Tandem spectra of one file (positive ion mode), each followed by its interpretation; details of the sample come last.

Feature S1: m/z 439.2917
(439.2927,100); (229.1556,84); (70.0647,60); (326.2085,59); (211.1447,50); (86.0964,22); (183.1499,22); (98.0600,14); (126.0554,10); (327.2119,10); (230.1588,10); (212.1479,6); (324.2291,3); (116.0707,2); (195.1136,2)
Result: C22H39N4O5+; most likely C22H38N4O5 as [M+H]+. No structure assigned. Class: Polypeptides. Estimated probability 0.99. Eluted at 4.8 min.
Chance of each structure for C22H38N4O5 [M+H]+: CC(C)CC(N)C(=O)N1CCCC1C(=O)N1CCCC1C(=O)NC(CC(C)C)C(=O)O 4% | CCC(C)C(NC(=O)C1CCCN1C(=O)C1CCCN1C(=O)C(N)CC(C)C)C(=O)O (in silico) 4% | CCC(C)C(N)C(=O)N1CCCC1C(=O)N1CCCC1C(=O)NC(C(=O)O)C(C)CC (in silico) 3% | CCC(C)C(N)C(=O)N1CCCC1C(=O)N1CCCC1C(=O)NC(CC(C)C)C(=O)O (in silico) 3% | other 86%
Assigned peaks: 70.0647: C4H8N+ | 86.0964: C5H12N+ | 98.0600: C5H8NO+ | 126.0554: C6H8NO2+ | 183.1499: C10H19N2O+ | 211.1447: C11H19N2O2+ | 229.1556: C11H21N2O3+ | 326.2085: C16H28N3O4+ | 439.2927: C22H39N4O5+ (precursor)

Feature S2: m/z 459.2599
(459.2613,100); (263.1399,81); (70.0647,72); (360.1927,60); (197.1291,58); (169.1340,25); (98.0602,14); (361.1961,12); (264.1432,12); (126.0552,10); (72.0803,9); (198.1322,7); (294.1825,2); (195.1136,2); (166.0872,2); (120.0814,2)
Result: C24H35N4O5+; most likely C24H34N4O5 as [M+H]+. No structure assigned. Class: Polypeptides. Estimated probability 1.00. Eluted at 4.7 min.
Chance of each structure for C24H34N4O5 [M+H]+: CC(C)C(N)C(=O)N1CCCC1C(=O)N1CCCC1C(=O)NC(Cc1ccccc1)C(=O)O (in silico) 22% | other 78%
Assigned peaks: 70.0647: C4H8N+ | 72.0803: C4H10N+ | 98.0602: C5H8NO+ | 126.0552: C6H8NO2+ | 169.1340: C9H17N2O+ | 197.1291: C10H17N2O2+ | 263.1399: C14H19N2O3+ | 360.1927: C19H26N3O4+ loss of C5H9NO | 459.2613: C24H35N4O5+ (precursor)

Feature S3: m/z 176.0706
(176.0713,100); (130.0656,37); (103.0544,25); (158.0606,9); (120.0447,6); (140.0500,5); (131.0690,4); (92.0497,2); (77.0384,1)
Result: Level 3: related to the [M+H]+ ion of Indoleacrylic acid, O=C(O)C=Cc1c[nH]c2ccccc12, with -C (-12.0000 Da). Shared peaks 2, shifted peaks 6. So [M+H]+ of C10H9NO2. The scaffold is a hypothesis. Eluted at 4.6 min.
Assigned peaks: 77.0384: C6H5+ loss of C4H5NO2 | 92.0497: C6H6N+ loss of C4H4O2 | 103.0544: C8H7+ loss of C2H3NO2 | 120.0447: C7H6NO+ loss of C3H4O | 130.0656: C9H8N+ loss of CH2O2 | 140.0500: C10H6N+ loss of 2 H2O | 158.0606: C10H8NO+ loss of H2O | 176.0713: C10H10NO2+ (precursor)

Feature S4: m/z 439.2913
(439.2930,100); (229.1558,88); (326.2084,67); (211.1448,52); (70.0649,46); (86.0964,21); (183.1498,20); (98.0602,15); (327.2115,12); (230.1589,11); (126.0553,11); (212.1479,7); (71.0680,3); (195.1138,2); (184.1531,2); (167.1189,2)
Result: C22H39N4O5+; most likely C22H38N4O5 as [M+H]+. No structure assigned. Class: Polypeptides. Estimated probability 0.98. Eluted at 4.6 min.
Chance of each structure for C22H38N4O5 [M+H]+: CC(C)CC(N)C(=O)N1CCCC1C(=O)N1CCCC1C(=O)NC(CC(C)C)C(=O)O 4% | CCC(C)C(NC(=O)C1CCCN1C(=O)C1CCCN1C(=O)C(N)CC(C)C)C(=O)O (in silico) 4% | CCC(C)C(N)C(=O)N1CCCC1C(=O)N1CCCC1C(=O)NC(C(=O)O)C(C)CC (in silico) 3% | CCC(C)C(N)C(=O)N1CCCC1C(=O)N1CCCC1C(=O)NC(CC(C)C)C(=O)O (in silico) 3% | other 86%
Assigned peaks: 70.0649: C4H8N+ | 86.0964: C5H12N+ | 98.0602: C5H8NO+ | 126.0553: C6H8NO2+ | 183.1498: C10H19N2O+ | 211.1448: C11H19N2O2+ | 229.1558: C11H21N2O3+ | 326.2084: C16H28N3O4+ | 439.2930: C22H39N4O5+ (precursor)

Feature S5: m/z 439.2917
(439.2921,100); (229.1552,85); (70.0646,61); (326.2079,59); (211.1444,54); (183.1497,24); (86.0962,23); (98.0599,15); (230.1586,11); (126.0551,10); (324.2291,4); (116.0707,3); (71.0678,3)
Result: C22H39N4O5+; most likely C22H38N4O5 as [M+H]+. No structure assigned. Class: Polypeptides. Estimated probability 0.99. Eluted at 4.8 min.
Chance of each structure for C22H38N4O5 [M+H]+: CC(C)CC(N)C(=O)N1CCCC1C(=O)N1CCCC1C(=O)NC(CC(C)C)C(=O)O 4% | CCC(C)C(NC(=O)C1CCCN1C(=O)C1CCCN1C(=O)C(N)CC(C)C)C(=O)O (in silico) 4% | CCC(C)C(N)C(=O)N1CCCC1C(=O)N1CCCC1C(=O)NC(C(=O)O)C(C)CC (in silico) 3% | CCC(C)C(N)C(=O)N1CCCC1C(=O)N1CCCC1C(=O)NC(CC(C)C)C(=O)O (in silico) 3% | other 86%
Assigned peaks: 70.0646: C4H8N+ | 86.0962: C5H12N+ | 98.0599: C5H8NO+ | 116.0707: C5H10NO2+ | 126.0551: C6H8NO2+ | 183.1497: C10H19N2O+ | 211.1444: C11H19N2O2+ | 229.1552: C11H21N2O3+ | 324.2291: C17H30N3O3+ | 326.2079: C16H28N3O4+ | 439.2921: C22H39N4O5+ (precursor)

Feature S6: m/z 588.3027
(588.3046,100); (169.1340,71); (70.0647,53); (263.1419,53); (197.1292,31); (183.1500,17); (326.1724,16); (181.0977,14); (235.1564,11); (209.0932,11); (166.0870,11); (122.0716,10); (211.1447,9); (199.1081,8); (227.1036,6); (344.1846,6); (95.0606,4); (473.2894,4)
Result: C29H42N5O8+; most likely C29H41N5O8 as [M+H]+. No structure assigned. Estimated probability 0.98. Eluted at 4.6 min.
Chance of each structure for C29H41N5O8 [M+H]+: CC(C)C(NC(=O)C1CCCN1)C(=O)NC(CCC(=O)O)C(=O)N1CCCC1C(=O)NC(Cc1ccccc1)C(=O)O 50% | other 50%
Assigned peaks: 70.0647: C4H8N+ | 95.0606: C5H7N2+ | 122.0716: C6H8N3+ | 166.0870: C9H12NO2+ | 169.1340: C9H17N2O+ | 181.0977: C9H13N2O2+ | 183.1500: C10H19N2O+ | 197.1292: C10H17N2O2+ | 199.1081: C9H15N2O3+ | 209.0932: C10H13N2O3+ | 211.1447: C11H19N2O2+ | 227.1036: C10H15N2O4+ | 235.1564: C12H19N4O+ | 263.1419: C17H17N3+• | 588.3046: C29H42N5O8+ (precursor)

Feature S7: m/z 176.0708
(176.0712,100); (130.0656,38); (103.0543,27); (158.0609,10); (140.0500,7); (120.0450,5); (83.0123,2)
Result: C10H10NO2+; most likely C10H9NO2 as [M+H]+. No structure assigned. Class: Quinolines and derivatives. Estimated probability 0.99. Eluted at 4.8 min.
Chance of each structure for C10H9NO2 [M+H]+: 4-hydroxy-3-methyl-1H-quinolin-2-one, Cc1c(O)c2ccccc2[nH]c1=O 35% | 7-hydroxy-8-methyl-1H-quinolin-2-one, Cc1c(O)ccc2ccc(=O)[nH]c12 3% | other 62%
Assigned peaks: 83.0123: C4H3O2+ loss of C6H7N | 103.0543: C8H7+ loss of C2H3NO2 | 120.0450: C7H6NO+ loss of C3H4O | 130.0656: C9H8N+ loss of CH2O2 | 140.0500: C10H6N+ loss of 2 H2O | 158.0609: C10H8NO+ loss of H2O | 176.0712: C10H10NO2+ (precursor)

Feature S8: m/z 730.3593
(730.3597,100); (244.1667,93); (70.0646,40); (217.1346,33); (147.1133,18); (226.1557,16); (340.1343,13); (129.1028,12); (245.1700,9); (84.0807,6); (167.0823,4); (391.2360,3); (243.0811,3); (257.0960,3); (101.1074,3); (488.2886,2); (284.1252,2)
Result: C35H52N7O8S+; most likely C35H51N7O8S as [M+H]+. No structure assigned. Class: Carboxylic acids and derivatives. Estimated probability 0.99. Eluted at 4.8 min.
Assigned peaks: 70.0646: C4H8N+ | 84.0807: C5H10N+ | 129.1028: C6H13N2O+ | 147.1133: C6H15N2O2+ | 167.0823: C8H11N2O2+ | 217.1346: C13H17N2O+ | 226.1557: C11H20N3O2+ | 244.1667: C11H22N3O3+ | 730.3597: C35H52N7O8S+ (precursor)

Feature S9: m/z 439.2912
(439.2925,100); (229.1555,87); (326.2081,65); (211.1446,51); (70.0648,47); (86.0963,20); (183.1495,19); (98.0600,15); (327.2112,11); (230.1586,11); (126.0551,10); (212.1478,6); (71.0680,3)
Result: C22H39N4O5+; most likely C22H38N4O5 as [M+H]+. No structure assigned. Class: Polypeptides. Estimated probability 0.98. Eluted at 4.6 min.
Chance of each structure for C22H38N4O5 [M+H]+: CC(C)CC(N)C(=O)N1CCCC1C(=O)N1CCCC1C(=O)NC(CC(C)C)C(=O)O 4% | CCC(C)C(NC(=O)C1CCCN1C(=O)C1CCCN1C(=O)C(N)CC(C)C)C(=O)O (in silico) 4% | CCC(C)C(N)C(=O)N1CCCC1C(=O)N1CCCC1C(=O)NC(C(=O)O)C(C)CC (in silico) 3% | CCC(C)C(N)C(=O)N1CCCC1C(=O)N1CCCC1C(=O)NC(CC(C)C)C(=O)O (in silico) 3% | other 86%
Assigned peaks: 70.0648: C4H8N+ | 86.0963: C5H12N+ | 98.0600: C5H8NO+ | 126.0551: C6H8NO2+ | 183.1495: C10H19N2O+ | 211.1446: C11H19N2O2+ | 229.1555: C11H21N2O3+ | 326.2081: C16H28N3O4+ | 439.2925: C22H39N4O5+ (precursor)

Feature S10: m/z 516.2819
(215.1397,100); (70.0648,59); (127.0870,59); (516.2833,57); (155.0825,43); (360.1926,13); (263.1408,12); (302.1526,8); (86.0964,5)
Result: C26H38N5O6+; most likely C26H37N5O6 as [M+H]+. No structure assigned. Class: Polypeptides. Estimated probability 0.99. Eluted at 4.7 min.
Chance of each structure for C26H37N5O6 [M+H]+: CC(C)C(NC(=O)C1CCCN1C(=O)C(Cc1ccccc1)NC(=O)C1CCCN1C(=O)CN)C(=O)O (in silico) 20% | other 80%
Assigned peaks: 70.0648: C4H8N+ | 86.0964: C5H12N+ | 127.0870: C6H11N2O+ | 155.0825: C7H11N2O2+ | 215.1397: C10H19N2O3+ | 360.1926: C19H26N3O4+ | 516.2833: C26H38N5O6+ (precursor)

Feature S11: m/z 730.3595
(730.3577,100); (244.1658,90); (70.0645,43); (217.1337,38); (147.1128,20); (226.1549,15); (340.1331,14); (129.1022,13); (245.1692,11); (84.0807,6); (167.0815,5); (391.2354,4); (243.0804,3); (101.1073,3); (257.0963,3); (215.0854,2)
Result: C35H52N7O8S+; most likely C35H51N7O8S as [M+H]+. No structure assigned. Class: Carboxylic acids and derivatives. Estimated probability 0.99. Eluted at 4.8 min.
Assigned peaks: 70.0645: C4H8N+ | 84.0807: C5H10N+ | 129.1022: C6H13N2O+ | 147.1128: C6H15N2O2+ | 167.0815: C8H11N2O2+ | 217.1337: C13H17N2O+ | 226.1549: C11H20N3O2+ | 244.1658: C11H22N3O3+ | 391.2354: C20H31N4O4+ | 730.3577: C35H52N7O8S+ (precursor)

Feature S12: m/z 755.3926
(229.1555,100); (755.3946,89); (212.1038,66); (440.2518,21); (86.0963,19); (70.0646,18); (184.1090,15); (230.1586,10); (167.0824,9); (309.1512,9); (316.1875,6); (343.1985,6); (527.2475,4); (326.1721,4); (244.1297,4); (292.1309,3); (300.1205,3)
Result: C33H55N8O12+; most likely C33H54N8O12 as [M+H]+. No structure assigned. Estimated probability 0.95. Eluted at 4.8 min.
Assigned peaks: 70.0646: C4H8N+ | 86.0963: C5H12N+ | 167.0824: C8H11N2O2+ | 184.1090: C8H14N3O2+ | 212.1038: C9H14N3O3+ | 229.1555: C11H21N2O3+ | 440.2518: C20H34N5O6+ | 527.2475: C22H35N6O9+ | 755.3946: C33H55N8O12+ (precursor)

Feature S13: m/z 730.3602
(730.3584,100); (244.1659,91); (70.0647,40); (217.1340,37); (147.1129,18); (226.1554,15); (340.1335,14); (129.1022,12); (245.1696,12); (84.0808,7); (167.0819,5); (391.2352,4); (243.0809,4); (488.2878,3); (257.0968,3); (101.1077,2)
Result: C35H52N7O8S+; most likely C35H51N7O8S as [M+H]+. No structure assigned. Class: Carboxylic acids and derivatives. Estimated probability 0.99. Eluted at 4.8 min.
Assigned peaks: 70.0647: C4H8N+ | 84.0808: C5H10N+ | 129.1022: C6H13N2O+ | 147.1129: C6H15N2O2+ | 167.0819: C8H11N2O2+ | 217.1340: C13H17N2O+ | 226.1554: C11H20N3O2+ | 244.1659: C11H22N3O3+ | 391.2352: C20H31N4O4+ | 730.3584: C35H52N7O8S+ (precursor)

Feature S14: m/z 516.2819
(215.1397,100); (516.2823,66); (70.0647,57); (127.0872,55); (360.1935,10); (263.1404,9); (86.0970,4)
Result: C26H38N5O6+; most likely C26H37N5O6 as [M+H]+. No structure assigned. Class: Polypeptides. Estimated probability 0.96. Eluted at 4.8 min.
Chance of each structure for C26H37N5O6 [M+H]+: CC(C)C(NC(=O)C1CCCN1C(=O)C(Cc1ccccc1)NC(=O)C1CCCN1C(=O)CN)C(=O)O (in silico) 20% | other 80%
Assigned peaks: 70.0647: C4H8N+ | 127.0872: C6H11N2O+ | 215.1397: C10H19N2O3+ | 516.2823: C26H38N5O6+ (precursor)

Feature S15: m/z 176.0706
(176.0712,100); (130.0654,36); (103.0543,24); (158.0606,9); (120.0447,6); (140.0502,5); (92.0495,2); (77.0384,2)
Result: C10H10NO2+; most likely C10H9NO2 as [M+H]+. No structure assigned. Class: Quinolines and derivatives. Estimated probability 0.99. Eluted at 4.6 min.
Chance of each structure for C10H9NO2 [M+H]+: 4-hydroxy-3-methyl-1H-quinolin-2-one, Cc1c(O)c2ccccc2[nH]c1=O 35% | 7-hydroxy-8-methyl-1H-quinolin-2-one, Cc1c(O)ccc2ccc(=O)[nH]c12 3% | other 62%
Assigned peaks: 77.0384: C6H5+ loss of C4H5NO2 | 92.0495: C6H6N+ loss of C4H4O2 | 103.0543: C8H7+ loss of C2H3NO2 | 120.0447: C7H6NO+ loss of C3H4O | 130.0654: C9H8N+ loss of CH2O2 | 140.0502: C10H6N+ loss of 2 H2O | 158.0606: C10H8NO+ loss of H2O | 176.0712: C10H10NO2+ (precursor)

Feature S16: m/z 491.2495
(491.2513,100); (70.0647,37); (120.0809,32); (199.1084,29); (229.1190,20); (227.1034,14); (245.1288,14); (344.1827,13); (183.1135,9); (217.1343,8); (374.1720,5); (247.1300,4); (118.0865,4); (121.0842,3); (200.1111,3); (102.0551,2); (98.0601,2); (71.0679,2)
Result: C24H35N4O7+; most likely C24H34N4O7 as [M+H]+. No structure assigned. Class: Polypeptides. Estimated probability 0.98. Eluted at 4.7 min.
Chance of each structure for C24H34N4O7 [M+H]+: CC(C)C(NC(=O)C(CCC(=O)O)NC(=O)C1CCCN1C(=O)C(N)Cc1ccccc1)C(=O)O (in silico) 23% | other 77%
Assigned peaks: 70.0647: C4H8N+ | 98.0601: C5H8NO+ | 102.0551: C4H8NO2+ | 118.0865: C5H12NO2+ | 120.0809: C8H10N+ | 183.1135: C9H15N2O2+ | 199.1084: C9H15N2O3+ | 217.1343: C13H17N2O+ | 227.1034: C10H15N2O4+ | 229.1190: C10H17N2O4+ | 245.1288: C14H17N2O2+ | 247.1300: C10H19N2O5+ | 344.1827: C15H26N3O6+ | 374.1720: C19H24N3O5+ | 491.2513: C24H35N4O7+ (precursor)

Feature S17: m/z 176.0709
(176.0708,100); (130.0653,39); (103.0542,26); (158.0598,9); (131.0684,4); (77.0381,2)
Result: C10H10NO2+; most likely C10H9NO2 as [M+H]+. No structure assigned. Estimated probability 0.86. Eluted at 4.8 min.
Chance of each structure for C10H9NO2 [M+H]+: Indole-3-acetic acid, O=C(O)Cc1c[nH]c2ccccc12 30% | 8-hydroxy-5-methyl-1H-quinolin-2-one, Cc1ccc(O)c2[nH]c(=O)ccc12 4% | 7-hydroxy-4-methyl-1H-quinolin-2-one, Cc1cc(=O)[nH]c2cc(O)ccc12 4% | other 62%
Assigned peaks: 77.0381: C6H5+ loss of C4H5NO2 | 103.0542: C8H7+ loss of C2H3NO2 | 130.0653: C9H8N+ loss of CH2O2 | 158.0598: C10H8NO+ loss of H2O | 176.0708: C10H10NO2+ (precursor)

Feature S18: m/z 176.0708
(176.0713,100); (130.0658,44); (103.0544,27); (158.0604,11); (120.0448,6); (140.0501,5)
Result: C10H10NO2+; most likely C10H9NO2 as [M+H]+. No structure assigned. Class: Quinolines and derivatives. Estimated probability 0.98. Eluted at 4.8 min.
Chance of each structure for C10H9NO2 [M+H]+: 4-hydroxy-3-methyl-1H-quinolin-2-one, Cc1c(O)c2ccccc2[nH]c1=O 35% | 7-hydroxy-8-methyl-1H-quinolin-2-one, Cc1c(O)ccc2ccc(=O)[nH]c12 3% | other 62%
Assigned peaks: 103.0544: C8H7+ loss of C2H3NO2 | 120.0448: C7H6NO+ loss of C3H4O | 130.0658: C9H8N+ loss of CH2O2 | 140.0501: C10H6N+ loss of 2 H2O | 158.0604: C10H8NO+ loss of H2O | 176.0713: C10H10NO2+ (precursor)

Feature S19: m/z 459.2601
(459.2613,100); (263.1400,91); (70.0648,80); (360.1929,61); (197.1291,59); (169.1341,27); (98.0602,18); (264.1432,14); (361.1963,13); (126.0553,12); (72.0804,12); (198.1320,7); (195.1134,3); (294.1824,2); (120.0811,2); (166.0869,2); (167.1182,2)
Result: C24H35N4O5+; most likely C24H34N4O5 as [M+H]+. No structure assigned. Class: Polypeptides. Estimated probability 1.00. Eluted at 4.7 min.
Chance of each structure for C24H34N4O5 [M+H]+: CC(C)C(N)C(=O)N1CCCC1C(=O)N1CCCC1C(=O)NC(Cc1ccccc1)C(=O)O (in silico) 22% | other 78%
Assigned peaks: 70.0648: C4H8N+ | 72.0804: C4H10N+ | 98.0602: C5H8NO+ | 126.0553: C6H8NO2+ | 169.1341: C9H17N2O+ | 197.1291: C10H17N2O2+ | 263.1400: C14H19N2O3+ | 360.1929: C19H26N3O4+ loss of C5H9NO | 459.2613: C24H35N4O5+ (precursor)

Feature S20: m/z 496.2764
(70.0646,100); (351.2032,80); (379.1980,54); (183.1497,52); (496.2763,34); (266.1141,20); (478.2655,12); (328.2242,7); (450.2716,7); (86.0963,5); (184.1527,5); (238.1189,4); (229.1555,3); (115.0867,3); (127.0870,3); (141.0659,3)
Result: C23H38N5O7+; most likely C23H37N5O7 as [M+H]+. No structure assigned. Class: Polypeptides. Estimated probability 0.92. Eluted at 4.8 min.
Chance of each structure for C23H37N5O7 [M+H]+: CCC(C)C(NC(=O)C1CCCN1C(=O)CNC(=O)C1CCC(=O)N1)C(=O)NC(C(=O)O)C(C)C (in silico) 8% | CC(C)CC(NC(=O)C1CCCN1C(=O)CNC(=O)C1CCC(=O)N1)C(=O)NC(C(=O)O)C(C)C (in silico) 6% | other 86%
Assigned peaks: 70.0646: C4H8N+ | 86.0963: C5H12N+ | 183.1497: C10H19N2O+ | 266.1141: C12H16N3O4+ | 328.2242: C16H30N3O4+ | 351.2032: C17H27N4O4+ | 379.1980: C18H27N4O5+ | 450.2716: C22H36N5O5+ loss of CH2O2 | 478.2655: C23H36N5O6+ loss of H2O | 496.2763: C23H38N5O7+ (precursor)

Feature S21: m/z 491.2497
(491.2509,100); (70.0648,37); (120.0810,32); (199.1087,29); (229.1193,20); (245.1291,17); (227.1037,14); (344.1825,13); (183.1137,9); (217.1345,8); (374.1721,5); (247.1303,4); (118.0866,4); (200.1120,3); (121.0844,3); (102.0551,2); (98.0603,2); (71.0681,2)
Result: C24H35N4O7+; most likely C24H34N4O7 as [M+H]+. No structure assigned. Class: Polypeptides. Estimated probability 0.98. Eluted at 4.6 min.
Chance of each structure for C24H34N4O7 [M+H]+: CC(C)C(NC(=O)C(CCC(=O)O)NC(=O)C1CCCN1C(=O)C(N)Cc1ccccc1)C(=O)O (in silico) 23% | other 77%
Assigned peaks: 70.0648: C4H8N+ | 98.0603: C5H8NO+ | 102.0551: C4H8NO2+ | 118.0866: C5H12NO2+ | 120.0810: C8H10N+ | 183.1137: C9H15N2O2+ | 199.1087: C9H15N2O3+ | 217.1345: C13H17N2O+ | 227.1037: C10H15N2O4+ | 229.1193: C10H17N2O4+ | 245.1291: C14H17N2O2+ | 344.1825: C15H26N3O6+ | 374.1721: C19H24N3O5+ | 491.2509: C24H35N4O7+ (precursor)

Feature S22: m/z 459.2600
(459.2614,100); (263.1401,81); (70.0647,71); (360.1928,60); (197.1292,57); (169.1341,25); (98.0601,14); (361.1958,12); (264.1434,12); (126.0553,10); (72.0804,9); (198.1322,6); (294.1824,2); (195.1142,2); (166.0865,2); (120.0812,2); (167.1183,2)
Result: C24H35N4O5+; most likely C24H34N4O5 as [M+H]+. No structure assigned. Class: Polypeptides. Estimated probability 1.00. Eluted at 4.7 min.
Chance of each structure for C24H34N4O5 [M+H]+: CC(C)C(N)C(=O)N1CCCC1C(=O)N1CCCC1C(=O)NC(Cc1ccccc1)C(=O)O (in silico) 22% | other 78%
Assigned peaks: 70.0647: C4H8N+ | 72.0804: C4H10N+ | 98.0601: C5H8NO+ | 126.0553: C6H8NO2+ | 169.1341: C9H17N2O+ | 197.1292: C10H17N2O2+ | 263.1401: C14H19N2O3+ | 360.1928: C19H26N3O4+ loss of C5H9NO | 459.2614: C24H35N4O5+ (precursor)

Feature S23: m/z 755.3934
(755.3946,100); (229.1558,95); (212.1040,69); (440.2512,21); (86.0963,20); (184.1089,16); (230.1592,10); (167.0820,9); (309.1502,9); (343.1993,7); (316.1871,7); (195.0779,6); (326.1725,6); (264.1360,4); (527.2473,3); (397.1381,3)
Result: C33H55N8O12+; most likely C33H54N8O12 as [M+H]+. No structure assigned. Estimated probability 0.94. Eluted at 4.7 min.
Assigned peaks: 86.0963: C5H12N+ | 167.0820: C8H11N2O2+ | 184.1089: C8H14N3O2+ | 212.1040: C9H14N3O3+ | 229.1558: C11H21N2O3+ | 316.1871: C14H26N3O5+ | 343.1993: C16H23N8O+ | 440.2512: C20H34N5O6+ | 755.3946: C33H55N8O12+ (precursor)

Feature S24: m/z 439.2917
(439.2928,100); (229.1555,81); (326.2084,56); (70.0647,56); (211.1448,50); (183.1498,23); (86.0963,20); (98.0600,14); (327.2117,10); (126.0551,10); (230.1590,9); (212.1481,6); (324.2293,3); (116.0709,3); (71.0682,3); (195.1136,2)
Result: C22H39N4O5+; most likely C22H38N4O5 as [M+H]+. No structure assigned. Class: Polypeptides. Estimated probability 0.99. Eluted at 4.8 min.
Chance of each structure for C22H38N4O5 [M+H]+: CC(C)CC(N)C(=O)N1CCCC1C(=O)N1CCCC1C(=O)NC(CC(C)C)C(=O)O 4% | CCC(C)C(NC(=O)C1CCCN1C(=O)C1CCCN1C(=O)C(N)CC(C)C)C(=O)O (in silico) 4% | CCC(C)C(N)C(=O)N1CCCC1C(=O)N1CCCC1C(=O)NC(C(=O)O)C(C)CC (in silico) 3% | CCC(C)C(N)C(=O)N1CCCC1C(=O)N1CCCC1C(=O)NC(CC(C)C)C(=O)O (in silico) 3% | other 86%
Assigned peaks: 70.0647: C4H8N+ | 86.0963: C5H12N+ | 98.0600: C5H8NO+ | 126.0551: C6H8NO2+ | 183.1498: C10H19N2O+ | 211.1448: C11H19N2O2+ | 229.1555: C11H21N2O3+ | 326.2084: C16H28N3O4+ | 439.2928: C22H39N4O5+ (precursor)

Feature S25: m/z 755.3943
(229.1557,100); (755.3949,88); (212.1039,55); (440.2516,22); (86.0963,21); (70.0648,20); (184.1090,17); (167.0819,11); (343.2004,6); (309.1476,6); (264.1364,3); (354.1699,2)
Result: C33H55N8O12+; most likely C33H54N8O12 as [M+H]+. No structure assigned. Estimated probability 0.94. Eluted at 4.6 min.
Assigned peaks: 70.0648: C4H8N+ | 86.0963: C5H12N+ | 167.0819: C8H11N2O2+ | 184.1090: C8H14N3O2+ | 212.1039: C9H14N3O3+ | 229.1557: C11H21N2O3+ | 440.2516: C20H34N5O6+ | 755.3949: C33H55N8O12+ (precursor)

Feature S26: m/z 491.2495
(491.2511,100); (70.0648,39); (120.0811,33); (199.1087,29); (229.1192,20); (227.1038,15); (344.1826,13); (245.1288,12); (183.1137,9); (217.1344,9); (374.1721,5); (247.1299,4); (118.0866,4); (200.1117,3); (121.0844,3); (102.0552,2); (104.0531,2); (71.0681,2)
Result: C24H35N4O7+; most likely C24H34N4O7 as [M+H]+. No structure assigned. Class: Polypeptides. Estimated probability 0.98. Eluted at 4.7 min.
Chance of each structure for C24H34N4O7 [M+H]+: CC(C)C(NC(=O)C(CCC(=O)O)NC(=O)C1CCCN1C(=O)C(N)Cc1ccccc1)C(=O)O (in silico) 23% | other 77%
Assigned peaks: 70.0648: C4H8N+ | 102.0552: C4H8NO2+ | 118.0866: C5H12NO2+ | 120.0811: C8H10N+ | 183.1137: C9H15N2O2+ | 199.1087: C9H15N2O3+ | 217.1344: C13H17N2O+ | 227.1038: C10H15N2O4+ | 229.1192: C10H17N2O4+ | 245.1288: C14H17N2O2+ | 247.1299: C10H19N2O5+ | 344.1826: C15H26N3O6+ | 374.1721: C19H24N3O5+ | 491.2511: C24H35N4O7+ (precursor)

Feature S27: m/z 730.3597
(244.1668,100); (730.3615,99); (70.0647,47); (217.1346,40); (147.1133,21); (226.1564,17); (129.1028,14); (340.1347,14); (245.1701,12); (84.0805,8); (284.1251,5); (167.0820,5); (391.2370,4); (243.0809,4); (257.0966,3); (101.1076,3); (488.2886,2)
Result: C35H52N7O8S+; most likely C35H51N7O8S as [M+H]+. No structure assigned. Class: Carboxylic acids and derivatives. Estimated probability 0.99. Eluted at 4.7 min.
Assigned peaks: 70.0647: C4H8N+ | 84.0805: C5H10N+ | 129.1028: C6H13N2O+ | 147.1133: C6H15N2O2+ | 167.0820: C8H11N2O2+ | 217.1346: C13H17N2O+ | 244.1668: C11H22N3O3+ | 340.1347: C16H18N7S+ | 730.3615: C35H52N7O8S+ (precursor)

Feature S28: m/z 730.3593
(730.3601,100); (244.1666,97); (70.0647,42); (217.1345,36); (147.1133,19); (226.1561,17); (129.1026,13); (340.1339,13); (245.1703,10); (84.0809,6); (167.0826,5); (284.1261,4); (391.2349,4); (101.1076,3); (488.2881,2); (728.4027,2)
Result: C35H52N7O8S+; most likely C35H51N7O8S as [M+H]+. No structure assigned. Class: Carboxylic acids and derivatives. Estimated probability 0.98. Eluted at 4.8 min.
Assigned peaks: 70.0647: C4H8N+ | 84.0809: C5H10N+ | 129.1026: C6H13N2O+ | 147.1133: C6H15N2O2+ | 167.0826: C8H11N2O2+ | 217.1345: C13H17N2O+ | 226.1561: C11H20N3O2+ | 244.1666: C11H22N3O3+ | 284.1261: C13H14N7O+ | 730.3601: C35H52N7O8S+ (precursor)

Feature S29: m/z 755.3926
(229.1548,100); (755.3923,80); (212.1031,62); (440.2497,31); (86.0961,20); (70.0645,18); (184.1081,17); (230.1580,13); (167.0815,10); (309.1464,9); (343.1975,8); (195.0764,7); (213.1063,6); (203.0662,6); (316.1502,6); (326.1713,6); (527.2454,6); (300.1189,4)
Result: C33H55N8O12+; most likely C33H54N8O12 as [M+H]+. No structure assigned. Estimated probability 0.96. Eluted at 4.9 min.
Assigned peaks: 70.0645: C4H8N+ | 86.0961: C5H12N+ | 167.0815: C8H11N2O2+ | 184.1081: C8H14N3O2+ | 195.0764: C9H11N2O3+ | 203.0662: C7H11N2O5+ | 212.1031: C9H14N3O3+ | 229.1548: C11H21N2O3+ | 309.1464: C16H17N6O+ | 316.1502: C13H22N3O6+ | 326.1713: C15H24N3O5+ | 527.2454: C22H35N6O9+ | 755.3923: C33H55N8O12+ (precursor)

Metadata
Species: Burkholderia thailandensis
Acquired on: impact II
Preparation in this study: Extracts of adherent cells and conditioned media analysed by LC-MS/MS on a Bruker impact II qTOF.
This injection: material: bacterial culture extract; strain: E264
Title: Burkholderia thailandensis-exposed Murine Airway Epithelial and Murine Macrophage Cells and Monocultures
